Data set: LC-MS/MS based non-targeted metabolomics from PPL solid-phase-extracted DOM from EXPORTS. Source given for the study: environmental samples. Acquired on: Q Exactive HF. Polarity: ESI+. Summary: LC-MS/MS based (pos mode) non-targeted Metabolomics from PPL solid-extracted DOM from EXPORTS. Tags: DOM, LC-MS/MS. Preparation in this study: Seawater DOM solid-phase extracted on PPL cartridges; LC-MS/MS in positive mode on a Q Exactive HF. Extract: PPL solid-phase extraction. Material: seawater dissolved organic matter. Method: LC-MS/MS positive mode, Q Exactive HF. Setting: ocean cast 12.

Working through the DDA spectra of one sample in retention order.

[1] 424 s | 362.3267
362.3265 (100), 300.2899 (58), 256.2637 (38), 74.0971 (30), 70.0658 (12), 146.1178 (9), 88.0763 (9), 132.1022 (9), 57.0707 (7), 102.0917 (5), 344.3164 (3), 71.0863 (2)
Composition C20H44NO4+; not identified further. Likely class: Organonitrogen compounds. Estimated probability 1.00.
Assigned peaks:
  362.3265 C20H44NO4+ precursor
  344.3164 C20H42NO3+
  300.2899 C18H38NO2+
  256.2637 C16H34NO+
  146.1178 C7H16NO2+
  132.1022 C6H14NO2+
  102.0917 C5H12NO+
  88.0763 C4H10NO+
  74.0971 C4H12N+
  71.0863 C5H11+
  70.0658 C4H8N+
  57.0707 C4H9+

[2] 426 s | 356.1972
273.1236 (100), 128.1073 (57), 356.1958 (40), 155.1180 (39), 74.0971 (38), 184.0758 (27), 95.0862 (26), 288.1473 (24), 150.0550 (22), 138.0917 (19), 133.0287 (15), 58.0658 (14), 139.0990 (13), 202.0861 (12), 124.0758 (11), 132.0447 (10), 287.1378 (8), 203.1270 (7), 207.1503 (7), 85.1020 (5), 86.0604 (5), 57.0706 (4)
Best ion formula, uncertain: C20H26N3O3+. Estimated probability 0.53.
Assigned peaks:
  356.1958 C20H26N3O3+ precursor
  288.1473 C16H20N2O3+•
  273.1236 C15H17N2O3+
  207.1503 C12H19N2O+
  202.0861 C12H12NO2+
  184.0758 C12H10NO+
  155.1180 C8H15N2O+
  150.0550 C8H8NO2+
  138.0917 C8H12NO+
  133.0287 C8H5O2+
  132.0447 C8H6NO+
  128.1073 C7H14NO+
  124.0758 C7H10NO+
  95.0862 C7H11+
  86.0604 C4H8NO+
  85.1020 C6H13+
  74.0971 C4H12N+
  58.0658 C3H8N+
  57.0706 C4H9+

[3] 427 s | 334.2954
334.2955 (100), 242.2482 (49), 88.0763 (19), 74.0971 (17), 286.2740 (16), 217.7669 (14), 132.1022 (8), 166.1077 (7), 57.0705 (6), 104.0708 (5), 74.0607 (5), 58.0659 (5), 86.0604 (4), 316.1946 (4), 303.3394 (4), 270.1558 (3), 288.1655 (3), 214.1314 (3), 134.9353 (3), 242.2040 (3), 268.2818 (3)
Composition C18H40NO4+; not identified further. Likely class: Organonitrogen compounds. Estimated probability 0.97.
Assigned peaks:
  334.2955 C18H40NO4+ precursor
  242.2482 C15H32NO+
  166.1077 C6H16NO4+
  132.1022 C6H14NO2+
  104.0708 C4H10NO2+
  88.0763 C4H10NO+
  86.0604 C4H8NO+
  74.0971 C4H12N+
  74.0607 C3H8NO+
  58.0659 C3H8N+
  57.0705 C4H9+

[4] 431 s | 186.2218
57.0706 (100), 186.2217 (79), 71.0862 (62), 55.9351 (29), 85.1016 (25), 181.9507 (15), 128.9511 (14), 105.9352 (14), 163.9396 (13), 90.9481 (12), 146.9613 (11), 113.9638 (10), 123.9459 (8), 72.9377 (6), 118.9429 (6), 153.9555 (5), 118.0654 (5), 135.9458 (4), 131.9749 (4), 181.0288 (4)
Composition C12H28N+; not identified further. Likely class: Organonitrogen compounds. Estimated probability 1.00.
Assigned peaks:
  186.2217 C12H28N+ precursor
  85.1016 C6H13+
  71.0862 C5H11+
  57.0706 C4H9+

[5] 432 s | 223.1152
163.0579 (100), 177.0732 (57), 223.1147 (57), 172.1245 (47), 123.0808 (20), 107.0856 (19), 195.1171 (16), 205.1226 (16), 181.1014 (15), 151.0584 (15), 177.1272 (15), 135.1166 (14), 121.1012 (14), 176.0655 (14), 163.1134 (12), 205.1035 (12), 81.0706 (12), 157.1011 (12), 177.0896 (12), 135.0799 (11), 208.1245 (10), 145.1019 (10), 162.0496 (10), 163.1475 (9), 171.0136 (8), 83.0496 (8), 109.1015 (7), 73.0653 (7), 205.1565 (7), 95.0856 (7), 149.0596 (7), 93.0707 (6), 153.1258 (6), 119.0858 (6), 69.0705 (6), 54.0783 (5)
Composition C13H19OS+; not identified further. Estimated probability 0.97.
Assigned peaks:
  223.1147 C13H19OS+ precursor
  177.1272 C12H17O+
  177.0732 C11H13S+
  176.0655 C11H12S+•
  172.1245 C13H16+•
  163.0579 C10H11S+
  157.1011 C12H13+
  151.0584 C9H11S+
  145.1019 C11H13+
  135.1166 C10H15+
  123.0808 C8H11O+
  121.1012 C9H13+
  119.0858 C9H11+
  109.1015 C8H13+
  107.0856 C8H11+
  95.0856 C7H11+
  93.0707 C7H9+
  83.0496 C5H7O+
  81.0706 C6H9+
  73.0653 C4H9O+
  69.0705 C5H9+

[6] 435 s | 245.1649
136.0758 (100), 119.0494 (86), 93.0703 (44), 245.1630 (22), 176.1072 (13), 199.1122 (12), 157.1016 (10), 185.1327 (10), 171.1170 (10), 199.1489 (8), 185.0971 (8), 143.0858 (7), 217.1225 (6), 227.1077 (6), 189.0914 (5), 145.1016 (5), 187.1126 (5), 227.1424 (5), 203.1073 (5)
Composition C15H21N2O+; not identified further. Estimated probability 0.91.
Assigned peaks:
  245.1630 C15H21N2O+ precursor
  199.1122 C14H15O+
  187.1126 C13H15O+
  185.1327 C14H17+
  185.0971 C13H13O+
  176.1072 C11H14NO+
  171.1170 C13H15+
  157.1016 C12H13+
  145.1016 C11H13+
  143.0858 C11H11+
  136.0758 C8H10NO+
  119.0494 C8H7O+
  93.0703 C7H9+

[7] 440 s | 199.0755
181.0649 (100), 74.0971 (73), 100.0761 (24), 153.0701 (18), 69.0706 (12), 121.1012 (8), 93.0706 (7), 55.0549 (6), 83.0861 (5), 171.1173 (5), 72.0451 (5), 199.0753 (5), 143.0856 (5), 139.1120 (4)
C13H11O2+; most likely C13H10O2 as [M+H]+. No structure assigned. Estimated probability 0.99.
Assigned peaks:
  199.0753 C13H11O2+ precursor
  181.0649 C13H9O+
  153.0701 C12H9+
  143.0856 C11H11+
Chance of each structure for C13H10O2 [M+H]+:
  Xanthydrol, OC1c2ccccc2Oc2ccccc21 (0.05)
  4-phenylbenzoic-acid, O=C(O)c1ccc(-c2ccccc2)cc1 (0.04)
  2-phenylbenzoic acid, O=C(O)c1ccccc1-c1ccccc1 (0.03)
  not listed (0.88)

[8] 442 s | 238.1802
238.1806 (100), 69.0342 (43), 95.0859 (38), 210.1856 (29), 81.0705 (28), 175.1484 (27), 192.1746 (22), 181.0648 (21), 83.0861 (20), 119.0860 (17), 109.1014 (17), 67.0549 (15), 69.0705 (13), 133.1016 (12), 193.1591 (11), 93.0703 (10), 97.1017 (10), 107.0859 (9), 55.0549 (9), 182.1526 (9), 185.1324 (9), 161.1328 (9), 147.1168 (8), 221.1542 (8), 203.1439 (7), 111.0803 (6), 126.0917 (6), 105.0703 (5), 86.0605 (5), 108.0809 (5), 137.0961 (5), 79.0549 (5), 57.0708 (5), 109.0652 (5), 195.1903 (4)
Composition C14H24NO2+; not identified further. Estimated probability 0.96.
Assigned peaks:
  238.1806 C14H24NO2+ precursor
  221.1542 C14H21O2+
  210.1856 C13H24NO+
  203.1439 C14H19O+
  193.1591 C13H21O+
  192.1746 C13H22N+
  185.1324 C14H17+
  175.1484 C13H19+
  161.1328 C12H17+
  147.1168 C11H15+
  137.0961 C9H13O+
  133.1016 C10H13+
  126.0917 C7H12NO+
  119.0860 C9H11+
  111.0803 C7H11O+
  109.1014 C8H13+
  109.0652 C7H9O+
  108.0809 C7H10N+
  107.0859 C8H11+
  105.0703 C8H9+
  97.1017 C7H13+
  95.0859 C7H11+
  93.0703 C7H9+
  86.0605 C4H8NO+
  83.0861 C6H11+
  81.0705 C6H9+
  79.0549 C6H7+
  69.0705 C5H9+
  69.0342 C4H5O+
  67.0549 C5H7+
  57.0708 C4H9+
  55.0549 C4H7+

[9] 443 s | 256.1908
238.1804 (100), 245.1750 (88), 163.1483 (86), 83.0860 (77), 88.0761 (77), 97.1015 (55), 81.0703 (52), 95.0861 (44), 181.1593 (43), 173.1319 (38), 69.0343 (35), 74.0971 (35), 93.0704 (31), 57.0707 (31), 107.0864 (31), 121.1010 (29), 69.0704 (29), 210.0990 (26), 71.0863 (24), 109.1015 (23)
Composition C14H26NO3+; not identified further. Estimated probability 0.98.
Assigned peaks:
  238.1804 C14H24NO2+
  181.1593 C12H21O+
  163.1483 C12H19+
  121.1010 C9H13+
  109.1015 C8H13+
  107.0864 C8H11+
  97.1015 C7H13+
  95.0861 C7H11+
  93.0704 C7H9+
  88.0761 C4H10NO+
  83.0860 C6H11+
  81.0703 C6H9+
  74.0971 C4H12N+
  71.0863 C5H11+
  69.0704 C5H9+
  69.0343 C4H5O+
  57.0707 C4H9+

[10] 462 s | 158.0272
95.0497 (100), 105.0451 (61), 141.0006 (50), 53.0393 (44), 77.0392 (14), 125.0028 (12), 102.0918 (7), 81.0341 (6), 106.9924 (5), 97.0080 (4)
Putatively Benzenesulfonamide (C6H7NO2S, [M+H]+): N=S(=O)(O)c1ccccc1.
Assigned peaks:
  141.0006 C6H5O2S+
  95.0497 C6H7O+
  81.0341 C5H5O+
  77.0392 C6H5+ phenyl
  53.0393 C4H5+

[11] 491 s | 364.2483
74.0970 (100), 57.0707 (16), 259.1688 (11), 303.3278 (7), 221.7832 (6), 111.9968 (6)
Composition C21H34NO4+; not identified further. Estimated probability 0.98.
Assigned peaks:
  74.0970 C4H12N+
  57.0707 C4H9+

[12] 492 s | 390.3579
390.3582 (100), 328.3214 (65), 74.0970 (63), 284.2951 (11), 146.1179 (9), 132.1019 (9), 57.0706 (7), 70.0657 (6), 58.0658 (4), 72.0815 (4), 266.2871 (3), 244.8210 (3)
Composition C22H48NO4+; not identified further. Estimated probability 0.98.
Assigned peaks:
  390.3582 C22H48NO4+ precursor
  328.3214 C20H42NO2+
  284.2951 C18H38NO+
  146.1179 C7H16NO2+
  132.1019 C6H14NO2+
  74.0970 C4H12N+
  72.0815 C4H10N+
  70.0657 C4H8N+
  58.0658 C3H8N+
  57.0706 C4H9+

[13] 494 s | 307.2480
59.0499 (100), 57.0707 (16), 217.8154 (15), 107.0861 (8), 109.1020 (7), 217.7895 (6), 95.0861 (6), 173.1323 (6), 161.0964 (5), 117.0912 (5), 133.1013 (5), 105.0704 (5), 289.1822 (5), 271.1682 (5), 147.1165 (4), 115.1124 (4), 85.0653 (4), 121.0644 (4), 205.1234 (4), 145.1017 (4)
C16H35O5+; most likely C16H34O5 as [M+H]+. No structure assigned. Likely class: Organooxygen compounds. Estimated probability 0.92.
Assigned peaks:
  147.1165 C11H15+
  145.1017 C11H13+
  133.1013 C10H13+
  121.0644 C8H9O+
  117.0912 C6H13O2+
  115.1124 C7H15O+
  109.1020 C8H13+
  107.0861 C8H11+
  105.0704 C8H9+
  95.0861 C7H11+
  85.0653 C5H9O+
  59.0499 C3H7O+
  57.0707 C4H9+
Chance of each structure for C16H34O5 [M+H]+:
  CCCCOCC(C)OCC(C)OCC(C)OCC(C)O (0.30)
  3-[3-[3-(3-butoxypropoxy)propoxy]propoxy]propan-1-ol, CCCCOCCCOCCCOCCCOCCCO (0.24)
  2-[2-[2-(2-butoxypropoxy)propoxy]propoxy]propan-1-ol, CCCCOC(C)COC(C)COC(C)COC(C)CO (0.05)
  not listed (0.41)

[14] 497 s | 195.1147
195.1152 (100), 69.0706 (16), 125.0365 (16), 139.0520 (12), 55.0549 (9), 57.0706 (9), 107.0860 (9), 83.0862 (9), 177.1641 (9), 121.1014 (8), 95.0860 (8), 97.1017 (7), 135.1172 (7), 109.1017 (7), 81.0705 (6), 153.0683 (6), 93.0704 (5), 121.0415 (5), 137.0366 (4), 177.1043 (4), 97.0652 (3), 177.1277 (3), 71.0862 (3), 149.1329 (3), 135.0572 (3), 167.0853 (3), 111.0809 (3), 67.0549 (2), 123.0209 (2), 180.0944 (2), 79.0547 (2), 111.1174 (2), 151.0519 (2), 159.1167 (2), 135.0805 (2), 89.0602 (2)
C8H20O3P+; most likely C8H19O3P as [M+H]+. No structure assigned. Likely class: Organic phosphonic acids and derivatives. Estimated probability 0.95.
Assigned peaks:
  195.1152 C8H20O3P+ precursor
  153.0683 C5H14O3P+
  151.0519 C5H12O3P+
  139.0520 C4H12O3P+
  137.0366 C4H10O3P+
  125.0365 C3H10O3P+
  123.0209 C3H8O3P+
  111.1174 C8H15+
  109.1017 C8H13+
  107.0860 C8H11+
  97.1017 C7H13+
  95.0860 C7H11+
  93.0704 C7H9+
  83.0862 C6H11+
  81.0705 C6H9+
  79.0547 C6H7+
  71.0862 C5H11+
  69.0706 C5H9+
  67.0549 C5H7+
  57.0706 C4H9+
  55.0549 C4H7+
Chance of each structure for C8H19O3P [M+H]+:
  Octylphosphonic acid, CCCCCCCCP(=O)(O)O (0.27)
  not listed (0.73)

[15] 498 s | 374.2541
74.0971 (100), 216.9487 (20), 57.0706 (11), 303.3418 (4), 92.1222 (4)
Composition C19H36NO6+; not identified further. Estimated probability 0.97.
Assigned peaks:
  74.0971 C4H12N+
  57.0706 C4H9+

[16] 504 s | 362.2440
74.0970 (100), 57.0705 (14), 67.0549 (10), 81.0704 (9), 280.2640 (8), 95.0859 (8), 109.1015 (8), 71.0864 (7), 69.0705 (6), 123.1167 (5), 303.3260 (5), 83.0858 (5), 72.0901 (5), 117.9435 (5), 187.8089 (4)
Level 4: C20H31N3O3 | [M+H]+.
Assigned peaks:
  123.1167 C9H15+
  109.1015 C8H13+
  95.0859 C7H11+
  83.0858 C6H11+
  81.0704 C6H9+
  74.0970 C4H12N+
  71.0864 C5H11+
  69.0705 C5H9+
  67.0549 C5H7+
  57.0705 C4H9+

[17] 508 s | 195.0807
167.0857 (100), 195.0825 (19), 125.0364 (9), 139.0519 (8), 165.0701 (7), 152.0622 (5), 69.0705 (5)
Composition C14H11O+; not identified further. Estimated probability 1.00.
Assigned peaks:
  195.0825 C14H11O+ precursor
  167.0857 C13H11+
  165.0701 C13H9+

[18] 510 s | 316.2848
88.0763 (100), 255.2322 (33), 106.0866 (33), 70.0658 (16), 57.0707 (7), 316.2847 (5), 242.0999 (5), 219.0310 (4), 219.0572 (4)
C18H38NO3+; most likely C18H37NO3 as [M+H]+. No structure assigned. Likely class: Fatty Acyls. Estimated probability 0.96.
Assigned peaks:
  316.2847 C18H38NO3+ precursor
  255.2322 C16H31O2+
  106.0866 C4H12NO2+
  88.0763 C4H10NO+
  70.0658 C4H8N+
  57.0707 C4H9+
Chance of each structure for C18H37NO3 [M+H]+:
  N,N-bis(2-hydroxyethyl)tetradecanamide, CCCCCCCCCCCCCC(=O)N(CCO)CCO (0.59)
  not listed (0.41)
